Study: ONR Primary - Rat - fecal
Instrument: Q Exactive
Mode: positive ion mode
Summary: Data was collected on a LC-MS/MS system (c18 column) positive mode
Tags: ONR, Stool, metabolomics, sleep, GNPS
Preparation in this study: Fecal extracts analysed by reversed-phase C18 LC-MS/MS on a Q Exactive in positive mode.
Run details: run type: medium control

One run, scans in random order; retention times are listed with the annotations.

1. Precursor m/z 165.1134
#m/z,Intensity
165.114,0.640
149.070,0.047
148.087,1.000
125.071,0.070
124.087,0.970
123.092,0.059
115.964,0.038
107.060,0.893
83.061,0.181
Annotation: The ion is C8H13N4+. Confidence 1.00. tR 11.7 min.
Assigned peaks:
- m/z 165.114 precursor
- m/z 148.087 C8H10N3+ (NH3 lost)
- m/z 124.087 C6H10N3+ (C2H3N lost)
- m/z 123.092 C7H11N2+ (CH2N2 lost)
- m/z 107.060 C6H7N2+ (C2H6N2 lost)
- m/z 83.061 C4H7N2+ (C4H6N2 lost)

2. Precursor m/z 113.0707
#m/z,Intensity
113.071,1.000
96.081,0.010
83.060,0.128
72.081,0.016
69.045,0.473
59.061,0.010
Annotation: The ion is C5H9N2O+. Confidence 1.00. tR 11.8 min.
Assigned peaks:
- m/z 113.071 precursor
- m/z 83.060 C4H7N2+ (CH2O lost)
- m/z 69.045 C3H5N2+ (C2H4O lost)

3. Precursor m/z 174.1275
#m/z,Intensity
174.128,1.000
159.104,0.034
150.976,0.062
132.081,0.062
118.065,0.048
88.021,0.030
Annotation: Likely formula C12H15N ([M+H]+, ion C12H16N+). Confidence 0.97. tR 11.7 min.
Possible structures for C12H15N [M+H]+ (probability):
- 2,2,4-Trimethyl-1,2-dihydroquinoline, CC1=CC(C)(C)Nc2ccccc21 (0.48)
- 7-propan-2-yl-3,4-dihydroquinoline, CC(C)c1ccc2c(c1)N=CCC2 (0.04)
- 8b-methyl-2,3,3a,4-tetrahydro-1H-cyclopenta[b]indole, CC12CCCC1Nc1ccccc12 (0.03)
- other (0.45)
Assigned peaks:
- m/z 174.128 precursor
- m/z 159.104 C11H13N+•
- m/z 132.081 C9H10N+ (C3H6 lost)
- m/z 118.065 C8H8N+ (C4H8 lost)

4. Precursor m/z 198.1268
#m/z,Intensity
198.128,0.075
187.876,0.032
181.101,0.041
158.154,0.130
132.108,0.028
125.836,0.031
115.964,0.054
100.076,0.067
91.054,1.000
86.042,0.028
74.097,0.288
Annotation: The ion is C14H16N+. Confidence 1.00. tR 10.7 min.
Assigned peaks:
- m/z 198.128 precursor
- m/z 181.101 C14H13+ (NH3 lost)
- m/z 91.054 C7H7+ (C7H9N lost)

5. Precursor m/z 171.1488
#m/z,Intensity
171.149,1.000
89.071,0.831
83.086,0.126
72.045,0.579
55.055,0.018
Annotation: Likely formula C9H18N2O ([M+H]+, ion C9H19N2O+). Confidence 0.91. tR 9.6 min.
Possible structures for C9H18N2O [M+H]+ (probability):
- 3-Cyclohexyl-1,1-dimethylurea, CN(C)C(=O)NC1CCCCC1 (0.28)
- other (0.72)
Assigned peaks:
- m/z 171.149 precursor
- m/z 89.071 C3H9N2O+ (C6H10 lost)
- m/z 83.086 C6H11+ (C3H8N2O lost)
- m/z 72.045 C3H6NO+ (C6H13N lost)

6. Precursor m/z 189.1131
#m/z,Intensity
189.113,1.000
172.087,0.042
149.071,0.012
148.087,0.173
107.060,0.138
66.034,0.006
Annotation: The ion is C10H13N4+. Confidence 0.99. tR 11.8 min.
Assigned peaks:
- m/z 189.113 precursor
- m/z 172.087 C10H10N3+ (NH3 lost)
- m/z 148.087 C8H10N3+ (C2H3N lost)
- m/z 107.060 C6H7N2+ (C4H6N2 lost)
